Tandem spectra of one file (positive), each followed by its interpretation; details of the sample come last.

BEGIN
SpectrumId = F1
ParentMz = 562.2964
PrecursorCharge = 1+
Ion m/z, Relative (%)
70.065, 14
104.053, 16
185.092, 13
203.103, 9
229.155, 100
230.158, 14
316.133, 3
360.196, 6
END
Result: Likely formula C24H43N5O8S ([M+H]+, ion C24H44N5O8S+). tR 847 s.
Chance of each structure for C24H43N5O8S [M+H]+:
CSCCC(NC(=O)C(NC(=O)C(N)C(C)O)C(C)O)C(=O)N1CCCC1C(=O)NC(CC(C)C)C(=O)O (in silico) 0.07
CCC(C)C(NC(=O)C1CCCN1C(=O)C(CCSC)NC(=O)C(NC(=O)C(N)C(C)O)C(C)O)C(=O)O (in silico) 0.05
something else 0.88
Peak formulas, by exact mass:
360.196 = C16H30N3O4S+
229.155 = C11H21N2O3+
203.103 = C8H15N2O4+
185.092 = C8H13N2O3+
104.053 = C4H10NS+
70.065 = C4H8N+

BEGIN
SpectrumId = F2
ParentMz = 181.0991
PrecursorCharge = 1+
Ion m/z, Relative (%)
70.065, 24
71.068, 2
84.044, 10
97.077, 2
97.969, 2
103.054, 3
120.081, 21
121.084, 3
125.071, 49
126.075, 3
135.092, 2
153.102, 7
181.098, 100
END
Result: The ion is C9H13N2O2+. May be an in-source fragment. tR 854 s.
Peak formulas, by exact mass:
181.098 = C9H13N2O2+ precursor
153.102 = C8H13N2O+ loss of CO
125.071 = C6H9N2O+ loss of C3H4O
120.081 = C8H10N+ loss of CH3NO2
103.054 = C8H7+ loss of CH6N2O2
84.044 = C4H6NO+ loss of C5H7NO
70.065 = C4H8N+

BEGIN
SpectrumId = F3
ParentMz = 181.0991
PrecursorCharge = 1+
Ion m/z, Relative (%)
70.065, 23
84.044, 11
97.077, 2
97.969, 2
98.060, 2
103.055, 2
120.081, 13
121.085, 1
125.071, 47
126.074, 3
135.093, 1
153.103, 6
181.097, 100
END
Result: The ion is C9H13N2O2+. May be an in-source fragment. tR 855 s.
Peak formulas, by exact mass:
181.097 = C9H13N2O2+ precursor
153.103 = C8H13N2O+ loss of CO
125.071 = C6H9N2O+ loss of C3H4O
120.081 = C8H10N+ loss of CH3NO2
97.077 = C5H9N2+ loss of C4H4O2
84.044 = C4H6NO+ loss of C5H7NO
70.065 = C4H8N+

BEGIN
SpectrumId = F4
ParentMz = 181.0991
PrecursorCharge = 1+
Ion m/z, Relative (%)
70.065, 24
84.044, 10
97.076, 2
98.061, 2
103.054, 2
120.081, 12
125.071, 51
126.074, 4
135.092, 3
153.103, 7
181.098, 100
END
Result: The ion is C9H13N2O2+. May be an in-source fragment. tR 857 s.
Peak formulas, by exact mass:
181.098 = C9H13N2O2+ precursor
153.103 = C8H13N2O+ loss of CO
135.092 = C8H11N2+ loss of CH2O2
125.071 = C6H9N2O+ loss of C3H4O
120.081 = C8H10N+ loss of CH3NO2
98.061 = C5H8NO+ loss of C4H5NO
84.044 = C4H6NO+ loss of C5H7NO
70.065 = C4H8N+

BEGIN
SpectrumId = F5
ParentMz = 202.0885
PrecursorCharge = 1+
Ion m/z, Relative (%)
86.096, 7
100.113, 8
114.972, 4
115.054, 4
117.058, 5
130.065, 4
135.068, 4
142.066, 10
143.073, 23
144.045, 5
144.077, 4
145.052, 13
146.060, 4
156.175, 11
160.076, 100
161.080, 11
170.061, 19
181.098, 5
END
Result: The ion is C12H12NO2+. tR 860 s.
Peak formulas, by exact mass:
170.061 = C11H8NO+ loss of CH4O
160.076 = C10H10NO+ loss of C2H2O
146.060 = C9H8NO+ loss of C3H4O
145.052 = C9H7NO+•
144.045 = C9H6NO+ loss of C3H6O
143.073 = C10H9N+•
142.066 = C10H8N+ loss of C2H4O2

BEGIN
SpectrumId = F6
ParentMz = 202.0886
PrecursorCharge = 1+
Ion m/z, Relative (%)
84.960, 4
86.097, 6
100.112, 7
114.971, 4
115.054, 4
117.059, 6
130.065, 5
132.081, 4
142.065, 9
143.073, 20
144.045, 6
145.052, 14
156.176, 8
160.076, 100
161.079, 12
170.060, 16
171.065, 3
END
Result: The ion is C12H12NO2+. Likely class: Indoles and derivatives. tR 862 s.
Peak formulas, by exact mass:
170.060 = C11H8NO+ loss of CH4O
160.076 = C10H10NO+ loss of C2H2O
145.052 = C9H7NO+•
144.045 = C9H6NO+ loss of C3H6O
143.073 = C10H9N+•
142.065 = C10H8N+ loss of C2H4O2
130.065 = C9H8N+ loss of C3H4O2

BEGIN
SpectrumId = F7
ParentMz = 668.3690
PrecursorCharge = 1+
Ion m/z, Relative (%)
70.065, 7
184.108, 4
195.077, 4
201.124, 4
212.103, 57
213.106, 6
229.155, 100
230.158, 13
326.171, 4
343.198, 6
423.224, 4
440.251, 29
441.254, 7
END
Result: Likely formula C30H49N7O10 ([M+H]+, ion C30H50N7O10+). Likely class: Peptidomimetics. tR 863 s.
Peak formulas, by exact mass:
326.171 = C15H24N3O5+
229.155 = C11H21N2O3+
212.103 = C9H14N3O3+
201.124 = C9H17N2O3+
70.065 = C4H8N+

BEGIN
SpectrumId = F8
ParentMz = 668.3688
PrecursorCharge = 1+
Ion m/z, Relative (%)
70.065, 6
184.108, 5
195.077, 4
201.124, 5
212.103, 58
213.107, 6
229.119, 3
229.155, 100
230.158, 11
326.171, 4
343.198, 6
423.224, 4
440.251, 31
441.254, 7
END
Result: Likely formula C30H49N7O10 ([M+H]+, ion C30H50N7O10+). Likely class: Peptidomimetics. tR 866 s.
Peak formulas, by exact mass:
229.155 = C11H21N2O3+
212.103 = C9H14N3O3+
201.124 = C9H17N2O3+
184.108 = C8H14N3O2+
70.065 = C4H8N+

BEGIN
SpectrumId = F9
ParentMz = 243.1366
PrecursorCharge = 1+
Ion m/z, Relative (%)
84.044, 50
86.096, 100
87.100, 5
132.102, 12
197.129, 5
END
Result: The ion is C11H19N2O4+. Likely class: Carboxylic acids and derivatives. May be an in-source fragment. tR 869 s.
Peak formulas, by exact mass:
197.129 = C10H17N2O2+ loss of CH2O2
132.102 = C6H14NO2+
86.096 = C5H12N+
84.044 = C4H6NO+

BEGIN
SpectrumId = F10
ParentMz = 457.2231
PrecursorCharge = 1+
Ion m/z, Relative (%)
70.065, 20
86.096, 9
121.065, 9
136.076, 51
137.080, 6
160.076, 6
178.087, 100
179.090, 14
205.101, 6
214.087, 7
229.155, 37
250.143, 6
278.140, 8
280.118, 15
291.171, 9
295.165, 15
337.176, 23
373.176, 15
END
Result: Likely formula C21H32N2O9 ([M+H]+, ion C21H33N2O9+). Likely class: Carboxylic acids and derivatives. tR 877 s.
Peak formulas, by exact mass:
373.176 = C20H25N2O5+ loss of CH8O4
337.176 = C17H25N2O5+
295.165 = C15H23N2O4+
291.171 = C16H23N2O3+
280.118 = C14H18NO5+
278.140 = C15H20NO4+
250.143 = C14H20NO3+
229.155 = C11H21N2O3+
214.087 = C13H12NO2+
205.101 = C16H13+
178.087 = C10H12NO2+
160.076 = C10H10NO+
136.076 = C8H10NO+
121.065 = C8H9O+
86.096 = C5H12N+
70.065 = C4H8N+

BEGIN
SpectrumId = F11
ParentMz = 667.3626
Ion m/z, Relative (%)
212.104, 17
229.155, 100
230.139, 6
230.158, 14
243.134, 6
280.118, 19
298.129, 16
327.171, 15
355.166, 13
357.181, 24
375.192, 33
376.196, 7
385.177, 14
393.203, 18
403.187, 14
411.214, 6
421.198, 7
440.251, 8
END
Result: Unassigned. tR 878 s.

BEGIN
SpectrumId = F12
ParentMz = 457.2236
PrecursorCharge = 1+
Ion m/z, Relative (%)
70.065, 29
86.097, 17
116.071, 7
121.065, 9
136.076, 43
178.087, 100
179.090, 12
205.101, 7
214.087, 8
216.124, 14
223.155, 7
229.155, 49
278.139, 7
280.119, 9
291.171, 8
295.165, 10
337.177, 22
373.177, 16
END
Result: Likely formula C21H32N2O9 ([M+H]+, ion C21H33N2O9+). Likely class: Carboxylic acids and derivatives. tR 879 s.
Peak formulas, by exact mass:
373.177 = C20H25N2O5+ loss of CH8O4
337.177 = C17H25N2O5+
295.165 = C15H23N2O4+
291.171 = C16H23N2O3+
280.119 = C14H18NO5+
278.139 = C15H20NO4+
229.155 = C11H21N2O3+
223.155 = C10H23O5+
216.124 = C10H18NO4+
214.087 = C13H12NO2+
205.101 = C16H13+
178.087 = C10H12NO2+
136.076 = C8H10NO+
121.065 = C8H9O+
116.071 = C5H10NO2+
86.097 = C5H12N+
70.065 = C4H8N+

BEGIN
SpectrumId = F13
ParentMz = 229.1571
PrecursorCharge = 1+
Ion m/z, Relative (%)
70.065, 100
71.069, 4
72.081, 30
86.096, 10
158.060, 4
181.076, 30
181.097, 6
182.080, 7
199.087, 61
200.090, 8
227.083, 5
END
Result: The ion is C11H21N2O3+. Likely class: Carboxylic acids and derivatives. May be an in-source fragment. tR 885 s.
Peak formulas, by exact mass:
181.097 = C9H13N2O2+ loss of C2H8O
86.096 = C5H12N+
72.081 = C4H10N+
70.065 = C4H8N+

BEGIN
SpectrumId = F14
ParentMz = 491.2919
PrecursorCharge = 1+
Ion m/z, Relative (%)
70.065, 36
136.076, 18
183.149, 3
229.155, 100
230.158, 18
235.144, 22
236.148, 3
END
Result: The ion is C25H39N4O6+. Likely class: Carboxylic acids and derivatives. tR 886 s.
Peak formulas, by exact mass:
235.144 = C13H19N2O2+
229.155 = C11H21N2O3+
136.076 = C8H10NO+
70.065 = C4H8N+

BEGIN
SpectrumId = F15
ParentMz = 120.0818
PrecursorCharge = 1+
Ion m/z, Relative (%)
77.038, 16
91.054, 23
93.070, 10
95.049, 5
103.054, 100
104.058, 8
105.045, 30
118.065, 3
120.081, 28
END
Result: The ion is C8H10N+. May be an in-source fragment. tR 888 s.
Peak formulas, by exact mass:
120.081 = C8H10N+ precursor
103.054 = C8H7+ loss of NH3
93.070 = C7H9+ loss of HCN
91.054 = C7H7+ loss of CH3N
77.038 = C6H5+ loss of C2H5N

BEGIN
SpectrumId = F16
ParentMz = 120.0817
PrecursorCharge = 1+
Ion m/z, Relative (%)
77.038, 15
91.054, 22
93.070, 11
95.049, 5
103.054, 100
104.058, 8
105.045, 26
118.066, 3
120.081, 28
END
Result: The ion is C8H10N+. May be an in-source fragment. tR 889 s.
Peak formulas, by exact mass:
120.081 = C8H10N+ precursor
103.054 = C8H7+ loss of NH3
93.070 = C7H9+ loss of HCN
91.054 = C7H7+ loss of CH3N
77.038 = C6H5+ loss of C2H5N

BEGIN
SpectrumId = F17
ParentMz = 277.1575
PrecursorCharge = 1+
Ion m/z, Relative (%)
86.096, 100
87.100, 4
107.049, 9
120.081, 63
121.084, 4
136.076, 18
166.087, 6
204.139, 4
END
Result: The ion is C15H21N2O3+. Likely class: Carboxylic acids and derivatives. tR 894 s.
Chance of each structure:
Cyclo(Tyr-Leu), CC(C)CC1NC(=O)C(Cc2ccc(O)cc2)NC1=O as [M+H]+ 0.21
CCC(C)C1NC(=O)C(Cc2ccc(O)cc2)NC1=O as [M+H]+ 0.21
H-Leu-Tyr-OH, CC(C)CC(N)C(=O)NC(Cc1ccc(O)cc1)C(=O)O as [M+H-H2O]+ 0.03
something else 0.55
Peak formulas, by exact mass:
204.139 = C13H18NO+ loss of C2H3NO2
166.087 = C9H12NO2+
136.076 = C8H10NO+
120.081 = C8H10N+
107.049 = C7H7O+
86.096 = C5H12N+

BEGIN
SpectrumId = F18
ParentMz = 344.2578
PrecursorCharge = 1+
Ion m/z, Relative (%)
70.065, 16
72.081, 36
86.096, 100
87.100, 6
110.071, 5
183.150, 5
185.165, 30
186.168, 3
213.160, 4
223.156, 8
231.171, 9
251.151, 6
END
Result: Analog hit: H-Leu-Ile-OH | CCC(C)C(NC(=O)C(N)CC(C)C)C(=O)O | [M+H]+ | delta +99.0684 | +C5H9NO. Ion C17H34N3O4+, neutral C17H33N3O4. Probably a valine-size residue added; the site is not known. Treat the relationship as a lead only. tR 909 s.
Peak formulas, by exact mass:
231.171 = C11H23N2O3+
185.165 = C10H21N2O+
183.150 = C10H19N2O+
86.096 = C5H12N+
72.081 = C4H10N+
70.065 = C4H8N+

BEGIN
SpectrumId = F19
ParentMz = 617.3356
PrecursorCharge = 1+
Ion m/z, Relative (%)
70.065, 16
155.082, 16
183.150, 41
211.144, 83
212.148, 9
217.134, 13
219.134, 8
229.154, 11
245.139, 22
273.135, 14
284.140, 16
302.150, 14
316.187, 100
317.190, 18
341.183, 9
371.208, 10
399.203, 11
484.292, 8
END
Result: Likely formula C30H44N6O8 ([M+H]+, ion C30H45N6O8+). Likely class: Polypeptides. tR 909 s.
Chance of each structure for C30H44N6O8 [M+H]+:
CC(C)CC(NC(=O)C1CCCN1C(=O)C(Cc1ccccc1)NC(=O)C1CCCN1C(=O)CN)C(=O)NC(CO)C(=O)O (in silico) 0.08
CCC(C)C(NC(=O)C1CCCN1C(=O)C(Cc1ccccc1)NC(=O)C1CCCN1C(=O)CN)C(=O)NC(CO)C(=O)O (in silico) 0.08
something else 0.84
Peak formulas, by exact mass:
371.208 = C20H27N4O3+
341.183 = C15H25N4O5+
316.187 = C14H26N3O5+
302.150 = C16H20N3O3+
284.140 = C16H18N3O2+
273.135 = C14H17N4O2+
229.154 = C11H21N2O3+
219.134 = C9H19N2O4+
217.134 = C13H17N2O+
211.144 = C11H19N2O2+
183.150 = C10H19N2O+
155.082 = C7H11N2O2+
70.065 = C4H8N+

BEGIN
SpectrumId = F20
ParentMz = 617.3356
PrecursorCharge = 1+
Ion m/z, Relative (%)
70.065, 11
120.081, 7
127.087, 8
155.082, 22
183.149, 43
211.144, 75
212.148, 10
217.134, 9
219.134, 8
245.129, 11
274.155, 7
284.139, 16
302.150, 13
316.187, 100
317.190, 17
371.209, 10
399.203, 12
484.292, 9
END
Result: Likely formula C30H44N6O8 ([M+H]+, ion C30H45N6O8+). Likely class: Polypeptides. tR 912 s.
Chance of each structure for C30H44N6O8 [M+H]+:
CC(C)CC(NC(=O)C1CCCN1C(=O)C(Cc1ccccc1)NC(=O)C1CCCN1C(=O)CN)C(=O)NC(CO)C(=O)O (in silico) 0.08
CCC(C)C(NC(=O)C1CCCN1C(=O)C(Cc1ccccc1)NC(=O)C1CCCN1C(=O)CN)C(=O)NC(CO)C(=O)O (in silico) 0.08
something else 0.84
Peak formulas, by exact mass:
371.209 = C20H27N4O3+
316.187 = C14H26N3O5+
302.150 = C16H20N3O3+
284.139 = C16H18N3O2+
274.155 = C15H20N3O2+
245.129 = C14H17N2O2+
219.134 = C9H19N2O4+
217.134 = C13H17N2O+
211.144 = C11H19N2O2+
183.149 = C10H19N2O+
155.082 = C7H11N2O2+
127.087 = C6H11N2O+
120.081 = C8H10N+
70.065 = C4H8N+

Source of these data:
Mass spectrometer: maXis
Preparation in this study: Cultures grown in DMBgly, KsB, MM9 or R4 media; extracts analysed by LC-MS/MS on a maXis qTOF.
Sample: medium: MM9; run type: medium control
Data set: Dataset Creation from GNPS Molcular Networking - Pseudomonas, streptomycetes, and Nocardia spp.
